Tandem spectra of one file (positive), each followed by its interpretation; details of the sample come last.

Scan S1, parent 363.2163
**Strong (over 20%)** 97.0652 [C6H9O+] / 109.0664 / 119.0852 [C9H11+] / 121.0645 [C8H9O+] / 123.0801 [C8H11O+] / 135.0802 [C9H11O+] / 143.0862 / 145.0998 [C11H13+] / 147.1158 [C11H15+] / 155.0853 [C12H11+] / 157.0996 [C12H13+] / 159.1193 / 161.0980 / 163.1116 [C11H15O+] / 169.1023 / 171.0835 / 171.1173 [C13H15+] / 173.0967 / 183.1157 [C14H15+] / 185.1312 [C14H17+] / 187.1094 / 189.1268 / 223.1460 / 225.1271 / 239.1429 / 241.1596 / 267.1698 / 327.1917
**Weak (up to 20%)** 105.0680 / 131.0857 [C10H11+] / 147.0782 / 185.0979 / 197.1326 [C15H17+] / 281.1901 / 291.1712 / 363.2124 [C21H31O5+ precursor]
Interpretation: Tentative: Hydrocortisone (C21H30O5, [M+H]+), CC12CCC(=O)C=C1CCC1C2C(O)CC2(C)C1CCC2(O)C(=O)CO, or a close isomer. RT = 4.1 min

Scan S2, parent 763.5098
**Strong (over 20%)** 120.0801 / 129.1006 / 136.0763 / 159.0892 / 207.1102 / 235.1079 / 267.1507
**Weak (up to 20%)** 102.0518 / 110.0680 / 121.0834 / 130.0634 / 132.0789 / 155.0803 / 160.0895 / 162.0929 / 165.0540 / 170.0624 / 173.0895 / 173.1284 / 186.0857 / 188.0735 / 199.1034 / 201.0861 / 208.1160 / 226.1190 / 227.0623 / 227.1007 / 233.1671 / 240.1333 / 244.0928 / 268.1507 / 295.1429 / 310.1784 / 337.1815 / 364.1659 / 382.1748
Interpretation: Not annotated. RT = 5.0 min

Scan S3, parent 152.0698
**Strong (over 20%)** 109.0520 [C6H7NO+•] / 110.0601 [C6H8NO+ (loss of C2H2O)]
**Weak (up to 20%)** 92.0484 [C6H6N+ (loss of C2H4O2)] / 93.0338 [C6H5O+ (piece *c1ccc(O)cc1)] / 108.0432 [C6H6NO+ (loss of C2H4O)] / 111.0433 [C6H7O2+ (loss of C2H3N)] / 111.0634 / 112.0473 / 134.0584
Interpretation: C8H9NO2, seen as [M+H]+; assigned to Acetaminophen, CC(=O)Nc1ccc(O)cc1. RT = 0.7 min.
Structure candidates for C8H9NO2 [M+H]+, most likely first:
Acetaminophen, CC(=O)Nc1ccc(O)cc1 95%
not listed 5%

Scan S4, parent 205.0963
**Strong (over 20%)** 115.0536 [C9H7+ (loss of C2H6N2O2)] / 118.0639 [C8H8N+ (piece *c1c[nH]c2ccccc12)] / 130.0650 [C9H8N+ indolylmethyl (quinolinium)] / 132.0792 [C9H10N+ (piece *Cc1c[nH]c2ccccc12)] / 142.0641 [C10H8N+ (loss of CH5NO2)] / 143.0722 [C10H9N+•] / 144.0796 [C10H10N+ (loss of CH3NO2)] / 146.0593 [C9H8NO+ (loss of C2H5NO)]
**Weak (up to 20%)** 91.0541 [C7H7+] / 117.0576 [C8H7N+•] / 119.0668 / 145.0827 / 147.0619 / 159.0907 [C10H11N2+ tryptophan immonium] / 170.0594 [C11H8NO+ (loss of H2O + NH3)] / 188.0710 [C11H10NO2+ (loss of NH3)]
Interpretation: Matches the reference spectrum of Tryptophan. Formula C11H12N2O2, ion [M+H]+, structure NC(Cc1c[nH]c2ccccc12)C(=O)O. RT = 0.9 min

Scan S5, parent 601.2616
**Strong (over 20%)** 299.1405
**Weak (up to 20%)** 271.1446 [C16H19N2O2+] / 285.1246 / 286.1294 / 287.1367 [C16H19N2O3+] / 297.1204 / 300.1429 / 303.1357 [C21H19O2+] / 583.2682 / 601.2701 [C33H37N4O7+ precursor]
Interpretation: Ion C33H37N4O7+, likely [M+H]+ of C33H36N4O7; structure open. Class: Tetrapyrroles and derivatives. RT = 4.6 min

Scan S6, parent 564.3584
**Strong (over 20%)** 133.0847 [C6H13O3+] / 177.1124 [C8H17O4+]
**Weak (up to 20%)** 87.0402 / 89.0590 [C4H9O2+] / 110.0694 / 134.0879 / 175.0983 / 177.0824 / 221.1385 [C10H21O5+] / 265.1609 / 547.3303 [C24H51O13+ (loss of NH3)]
Interpretation: Level 3: C24H50O13 | [M+NH4]+ | dodecaethylene glycol or isomer | OCCOCCOCCOCCOCCOCCOCCOCCOCCOCCOCCOCCO. RT = 3.3 min

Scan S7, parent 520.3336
**Strong (over 20%)** 89.0590 [C4H9O2+] / 133.0844 [C6H13O3+] / 177.1107 [C8H17O4+]
**Weak (up to 20%)** 87.0435 [C4H7O2+] / 134.0932 / 175.0954 [C8H15O4+] / 178.1144 / 221.1343 / 239.1440 / 265.1618 / 283.1737 / 309.1904 / 327.2003 / 503.3047 [C22H47O12+ (loss of NH3)] / 504.2594 / 504.3107 / 520.3391
Interpretation: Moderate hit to undecaethylene glycol, OCCOCCOCCOCCOCCOCCOCCOCCOCCOCCOCCO; C22H46O12 as [M+NH4]+. The formula is firmer than the structure. RT = 3.2 min

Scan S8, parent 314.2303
**Strong (over 20%)** 85.0284 [C4H5O2+] / 144.1005 [C7H14NO2+] / 314.2320 [C17H32NO4+ precursor]
**Weak (up to 20%)** 85.0055 / 86.0298 / 97.0657 / 107.0850 [C8H11+] / 129.0829 / 135.1156 [C10H15+] / 227.1238 / 255.1588 [C14H23O4+ (loss of C3H9N)] / 287.1602
Interpretation: acylcarnitine; CAR 10:1; C17H31NO4; [M+H]+. RT = 4.6 min

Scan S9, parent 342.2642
**Strong (over 20%)** 85.0289 [C4H5O2+] / 144.1008 [C7H14NO2+] / 240.2321 [C15H30NO+] / 283.1882 [C16H27O4+ (loss of C3H9N)] / 342.2600 [C19H36NO4+ precursor]
**Weak (up to 20%)** 81.0716 / 84.0796 [C5H10N+] / 87.0326 / 95.0826 / 118.0397 / 162.1128 [C7H16NO3+] / 163.1492 / 165.0356 / 181.1621 / 183.1735 [C12H23O+] / 183.9763 / 241.2374 / 255.2383
Interpretation: Fragments are those of a acylcarnitine. Mass fits CAR 12:1, C19H35NO4, as [M+H]+. The chain is known only by its carbons and double bonds. RT = 5.2 min

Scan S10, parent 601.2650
**Strong (over 20%)** 255.1134 [C15H15N2O2+] / 285.1225 [C16H17N2O3+] / 299.1396 [C17H19N2O3+] / 301.1178 [C16H17N2O4+] / 301.1539 [C17H21N2O3+] / 302.1196
**Weak (up to 20%)** 224.1073 [C15H14NO+] / 225.1039 / 227.1184 [C14H15N2O+] / 241.1303 / 255.0598 [C10H11N2O6+] / 256.1171 / 266.1159 [C17H16NO2+] / 267.1105 [C16H15N2O2+] / 283.1068 [C16H15N2O3+] / 284.1273 [C17H18NO3+] / 286.1217 [C20H16NO+] / 299.1009 [C16H15N2O4+] / 300.1456 [C17H20N2O3+•] / 301.0668 / 302.1511 / 303.1251 / 333.0641 / 393.1424 [C22H21N2O5+] / 411.1535 [C22H23N2O6+] / 601.2734
Interpretation: Ion C33H37N4O7+, likely [M+H]+ of C33H36N4O7; structure open. RT = 3.8 min

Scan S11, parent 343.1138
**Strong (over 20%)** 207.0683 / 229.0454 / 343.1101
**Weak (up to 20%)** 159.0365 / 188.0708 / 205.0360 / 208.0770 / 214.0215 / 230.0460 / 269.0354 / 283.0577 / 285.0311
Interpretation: No annotation. RT = 4.9 min

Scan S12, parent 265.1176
**Strong (over 20%)** 84.0423 / 91.0541 [C7H7+ benzyl/tropylium] / 130.0485 [C5H8NO3+ (piece *C(CCC(N)=O)C(=O)O)]
**Weak (up to 20%)** 121.0982 / 129.0646 [C5H9N2O2+] / 130.0256 / 131.0531 / 136.0792 / 228.9132
Interpretation: [M+H]+ of Phenylacetylglutamine (C13H16N2O4); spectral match. NC(=O)CCC(NC(=O)Cc1ccccc1)C(=O)O. RT = 1.6 min

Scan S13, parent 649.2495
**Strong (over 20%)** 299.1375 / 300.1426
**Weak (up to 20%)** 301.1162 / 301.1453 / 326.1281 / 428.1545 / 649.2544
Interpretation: Not annotated. RT = 5.4 min

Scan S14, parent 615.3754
**Strong (over 20%)** 367.3000 / 385.3083 [C26H41O2+] / 386.3126
**Weak (up to 20%)** 113.0963 [C7H13O+] / 129.0874 / 145.1052 / 149.1321 [C11H17+] / 161.1312 [C12H17+] / 187.1503 / 199.1468 [C15H19+] / 215.1795 [C16H23+] / 227.1796 [C17H23+] / 241.1963 / 253.1962 / 255.2061 / 257.1917 / 281.2250 [C21H29+] / 323.2706 [C24H35+] / 349.2892 / 368.3053 / 403.3204 [C26H43O3+] / 404.3249
Interpretation: Ion C32H55O11+, likely [M+H]+ of C32H54O11; structure open. Class: Steroids and steroid derivatives. RT = 4.7 min

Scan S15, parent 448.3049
**Strong (over 20%)** 145.0996 [C11H13+] / 149.1354 / 199.1508 / 309.2569 [C23H33+] / 310.2585 / 355.2612 [C24H35O2+ (loss of C2H7NO3)]
**Weak (up to 20%)** 105.0715 / 107.0866 / 109.1006 [C8H13+] / 121.1001 [C9H13+] / 131.0841 [C10H11+] / 135.1116 / 158.0830 / 159.1159 [C12H15+] / 161.1329 [C12H17+] / 169.0972 / 175.0135 / 175.1453 / 200.1465 / 201.1638 [C15H21+] / 209.1322 [C16H17+] / 213.1608 / 215.1768 / 217.1598 / 227.1456 / 229.1517 / 239.1780 [C18H23+] / 245.1518 [C16H21O2+] / 259.1714 / 293.2198 / 297.2173 / 319.2404 [C24H31+] / 337.2532 [C24H33O+] / 338.2503 / 356.2673 / 412.2833 [C26H38NO3+ (loss of 2 H2O)]
Interpretation: Ion C26H42NO5+, likely [M+H]+ of C26H41NO5; structure open. RT = 5.1 min.
Structure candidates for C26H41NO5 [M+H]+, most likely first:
CC(CCC(=O)NCC(=O)O)C1CCC2C3CCC4CC(O)CCC4(C)C3CC(=O)C12C (in silico) 12%
not listed 88%

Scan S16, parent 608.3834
**Strong (over 20%)** 89.0589 [C4H9O2+] / 133.0851 [C6H13O3+] / 177.1108 [C8H17O4+]
**Weak (up to 20%)** 131.0691 / 134.0880 / 221.1410 [C13H19NO2+•] / 222.1399 / 223.1489 / 265.1640 [C12H25O6+] / 283.1743 / 327.1940 / 547.3204 / 591.3098 / 591.3560 / 592.3726 / 608.3838 [C26H58NO14+ precursor]
Interpretation: Tentative: HO-PEG13-OH (C26H54O14, [M+NH4]+), OCCOCCOCCOCCOCCOCCOCCOCCOCCOCCOCCOCCOCCO, or a close isomer. RT = 3.4 min

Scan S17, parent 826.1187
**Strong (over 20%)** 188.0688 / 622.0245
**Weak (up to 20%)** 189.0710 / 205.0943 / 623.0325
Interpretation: Unknown. RT = 0.9 min

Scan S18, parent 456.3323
**Strong (over 20%)** 85.0279 [C4H5O2+] / 121.1001 [C9H13+] / 135.1173 [C10H15+] / 144.1019 [C7H14NO2+] / 277.2155 [C18H29O2+] / 456.3285 [C25H46NO6+ precursor]
**Weak (up to 20%)** 86.0305 / 93.0707 / 105.0719 / 111.0792 [C7H11O+] / 117.0706 / 131.0850 [C10H11+] / 133.1004 [C10H13+] / 147.1140 / 149.1306 / 151.1132 / 159.1154 [C12H15+] / 161.1081 / 161.1333 / 162.1388 [C12H18+•] / 163.1117 [C11H15O+] / 165.1248 / 175.1488 / 179.1427 [C12H19O+] / 181.1231 / 185.1333 / 189.1610 / 195.1349 / 231.2138 / 241.1974 / 259.2044 / 260.2126 / 278.2250 / 351.2546 [C24H33NO+•] / 361.2430 / 379.2443 [C22H35O5+ (loss of C3H11NO)]
Interpretation: acylcarnitine; CAR 18:2;O2; C25H45NO6; [M+H]+. RT = 5.4 min

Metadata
Organism: Homo sapiens
MS platform: maXis
Study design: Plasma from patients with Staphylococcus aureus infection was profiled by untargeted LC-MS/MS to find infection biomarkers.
Run details: material: plasma
Study: S aureus infection biomarkers
Tags: GNPS, Metabolomics, plasma, human
